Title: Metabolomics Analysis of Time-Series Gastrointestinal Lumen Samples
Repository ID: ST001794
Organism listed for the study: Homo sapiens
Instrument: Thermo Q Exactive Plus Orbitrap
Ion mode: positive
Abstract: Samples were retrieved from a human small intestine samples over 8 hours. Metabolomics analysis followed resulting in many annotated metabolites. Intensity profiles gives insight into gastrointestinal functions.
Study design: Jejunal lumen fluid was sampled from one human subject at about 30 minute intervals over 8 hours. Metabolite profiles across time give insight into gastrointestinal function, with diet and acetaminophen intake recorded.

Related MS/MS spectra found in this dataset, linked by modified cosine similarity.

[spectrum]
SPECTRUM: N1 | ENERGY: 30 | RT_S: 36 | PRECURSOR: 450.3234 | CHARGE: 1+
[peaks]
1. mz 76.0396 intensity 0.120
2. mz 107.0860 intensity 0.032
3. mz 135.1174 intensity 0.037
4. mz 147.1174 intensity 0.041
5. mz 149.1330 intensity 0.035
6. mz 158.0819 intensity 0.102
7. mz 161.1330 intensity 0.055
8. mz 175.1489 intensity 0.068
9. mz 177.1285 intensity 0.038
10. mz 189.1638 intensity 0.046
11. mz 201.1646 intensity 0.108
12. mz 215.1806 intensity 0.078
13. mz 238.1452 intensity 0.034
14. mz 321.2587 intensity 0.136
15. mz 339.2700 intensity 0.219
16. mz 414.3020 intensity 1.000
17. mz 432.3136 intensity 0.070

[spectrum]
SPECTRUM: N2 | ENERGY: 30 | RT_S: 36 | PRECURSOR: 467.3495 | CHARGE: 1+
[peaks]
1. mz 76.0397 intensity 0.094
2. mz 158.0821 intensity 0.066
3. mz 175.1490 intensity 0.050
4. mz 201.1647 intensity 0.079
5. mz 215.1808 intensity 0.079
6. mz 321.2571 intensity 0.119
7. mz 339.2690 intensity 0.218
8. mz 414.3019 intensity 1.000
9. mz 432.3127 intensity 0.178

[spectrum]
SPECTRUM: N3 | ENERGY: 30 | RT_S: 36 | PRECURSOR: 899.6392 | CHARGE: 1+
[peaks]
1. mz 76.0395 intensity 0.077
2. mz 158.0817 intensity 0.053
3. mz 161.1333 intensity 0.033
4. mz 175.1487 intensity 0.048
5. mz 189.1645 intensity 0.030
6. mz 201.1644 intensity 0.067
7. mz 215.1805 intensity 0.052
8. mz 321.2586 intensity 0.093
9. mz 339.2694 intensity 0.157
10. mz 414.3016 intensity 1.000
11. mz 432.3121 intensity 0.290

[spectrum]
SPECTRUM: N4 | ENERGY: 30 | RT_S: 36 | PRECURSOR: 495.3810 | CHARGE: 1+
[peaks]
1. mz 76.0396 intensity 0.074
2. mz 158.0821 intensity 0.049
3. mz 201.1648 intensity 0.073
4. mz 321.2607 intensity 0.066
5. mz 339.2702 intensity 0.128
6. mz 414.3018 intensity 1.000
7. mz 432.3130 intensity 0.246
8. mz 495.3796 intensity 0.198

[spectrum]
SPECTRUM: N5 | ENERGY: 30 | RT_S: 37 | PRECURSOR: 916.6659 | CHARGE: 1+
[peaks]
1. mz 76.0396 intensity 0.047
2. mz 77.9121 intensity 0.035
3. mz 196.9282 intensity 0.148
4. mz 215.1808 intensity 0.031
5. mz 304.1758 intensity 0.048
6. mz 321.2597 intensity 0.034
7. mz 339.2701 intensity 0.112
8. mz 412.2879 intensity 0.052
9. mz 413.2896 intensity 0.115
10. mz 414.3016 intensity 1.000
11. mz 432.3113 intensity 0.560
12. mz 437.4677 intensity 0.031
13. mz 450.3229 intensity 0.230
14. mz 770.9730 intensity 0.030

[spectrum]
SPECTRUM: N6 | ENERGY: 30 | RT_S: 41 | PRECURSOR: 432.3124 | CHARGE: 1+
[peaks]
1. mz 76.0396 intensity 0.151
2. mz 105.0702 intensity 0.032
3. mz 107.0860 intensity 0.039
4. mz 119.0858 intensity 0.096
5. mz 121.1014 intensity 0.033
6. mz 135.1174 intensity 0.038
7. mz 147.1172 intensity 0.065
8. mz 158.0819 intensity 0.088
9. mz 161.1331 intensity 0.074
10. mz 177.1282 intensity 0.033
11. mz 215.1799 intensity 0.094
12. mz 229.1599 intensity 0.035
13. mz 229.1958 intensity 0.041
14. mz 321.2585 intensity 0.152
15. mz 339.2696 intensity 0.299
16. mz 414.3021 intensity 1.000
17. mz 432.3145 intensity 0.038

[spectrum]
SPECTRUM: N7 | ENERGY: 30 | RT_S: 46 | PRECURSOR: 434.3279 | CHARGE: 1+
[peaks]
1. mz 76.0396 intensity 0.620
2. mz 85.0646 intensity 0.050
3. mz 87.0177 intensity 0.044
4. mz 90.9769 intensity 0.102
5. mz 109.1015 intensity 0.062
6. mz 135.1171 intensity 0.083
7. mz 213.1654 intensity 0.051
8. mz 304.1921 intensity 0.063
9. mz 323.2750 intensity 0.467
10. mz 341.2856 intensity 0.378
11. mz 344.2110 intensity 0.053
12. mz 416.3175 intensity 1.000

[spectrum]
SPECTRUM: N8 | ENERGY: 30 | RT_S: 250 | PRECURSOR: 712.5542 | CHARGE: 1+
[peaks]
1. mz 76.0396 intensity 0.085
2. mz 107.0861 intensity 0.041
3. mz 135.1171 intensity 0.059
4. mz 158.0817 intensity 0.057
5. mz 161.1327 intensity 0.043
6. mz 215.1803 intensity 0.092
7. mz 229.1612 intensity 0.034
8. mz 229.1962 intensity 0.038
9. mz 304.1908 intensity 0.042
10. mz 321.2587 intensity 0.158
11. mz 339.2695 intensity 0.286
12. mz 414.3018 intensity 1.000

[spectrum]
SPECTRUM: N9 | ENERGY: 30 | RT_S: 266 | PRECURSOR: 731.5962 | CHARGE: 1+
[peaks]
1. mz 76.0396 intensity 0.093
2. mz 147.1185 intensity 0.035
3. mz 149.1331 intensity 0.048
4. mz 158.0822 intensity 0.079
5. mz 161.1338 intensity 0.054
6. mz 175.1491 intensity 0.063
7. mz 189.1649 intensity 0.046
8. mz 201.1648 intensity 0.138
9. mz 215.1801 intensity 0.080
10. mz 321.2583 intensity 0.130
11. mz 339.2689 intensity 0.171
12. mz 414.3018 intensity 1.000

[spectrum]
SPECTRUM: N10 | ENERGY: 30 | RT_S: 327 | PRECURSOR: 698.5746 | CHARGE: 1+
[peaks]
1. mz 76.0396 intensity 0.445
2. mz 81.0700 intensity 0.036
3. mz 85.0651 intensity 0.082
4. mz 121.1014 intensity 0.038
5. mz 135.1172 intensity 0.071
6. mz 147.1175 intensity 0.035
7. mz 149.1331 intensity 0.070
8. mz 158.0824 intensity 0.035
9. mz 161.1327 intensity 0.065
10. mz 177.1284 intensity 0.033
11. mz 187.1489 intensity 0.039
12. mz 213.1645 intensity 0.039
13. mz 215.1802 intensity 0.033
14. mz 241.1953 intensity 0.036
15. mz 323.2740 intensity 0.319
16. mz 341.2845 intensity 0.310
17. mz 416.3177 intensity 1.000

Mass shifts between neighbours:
N4 = N2 +C2H4 (28.0315)
N2 = N1 +H3N (17.0262)
N9 = N1 +C18H35NO (281.2728)
N8 = N1 +C18H30O (262.2309)
N3 = N9 +C8H8O4 (168.0431)
N8 = N6 +C18H32O2 (280.2418)
N5 = N3 +H3N (17.0267)
N7 = N6 +H2 (2.0154)
N10 = N7 +C18H32O (264.2468)

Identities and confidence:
N2: Glycoursodeoxycholic acid, CC(CCC(=O)NCC(=O)O)C1CCC2C3C(O)CC4CC(O)CCC4(C)C3CCC12C or a close isomer (C26H43NO5, [M+NH4]+). Likely class: Steroids and steroid derivatives.
N4: Tentative composition C28H51N2O5+. Likely class: Steroids and steroid derivatives.
N1: Level 2: Glycoursodeoxycholic acid | C26H43NO5 | [M+H]+ | CC(CCC(=O)NCC(=O)O)C1CCC2C3C(O)CC4CC(O)CCC4(C)C3CCC12C The isomer glycodeoxycholic acid (CC(CCC(=O)NCC(=O)O)C1CCC2C3CCC4CC(O)CCC4(C)C3CC(O)C12C) fits about as well. Belongs to Lipids and lipid-like molecules > Steroids and steroid derivatives.
N9: Fragment formulas: 414.3018 C26H40NO3+, 339.2689 C24H35O+. Ion C44H79N2O6+, likely [M+NH4]+ of C44H75NO6; structure open. Likely class: Steroids and steroid derivatives.
N8: Ion formula C44H74NO6+; adduct and structure open. Likely class: Steroids and steroid derivatives.
N3: Ion formula C52H87N2O10+; adduct and structure open. Likely class: Steroids and steroid derivatives.
N6: Ion formula C26H42NO4+; adduct and structure open. Likely class: Steroids and steroid derivatives.
N5: Glycoursodeoxycholic acid, CC(CCC(=O)NCC(=O)O)C1CCC2C3C(O)CC4CC(O)CCC4(C)C3CCC12C or a close isomer (C26H43NO5, [2M+NH4]+). This ion alone may not settle the call.
N7: Ion formula C26H44NO4+; adduct and structure open. Likely class: Steroids and steroid derivatives.
N10: Ion formula C44H76NO5+; adduct and structure open. Likely class: Steroids and steroid derivatives.
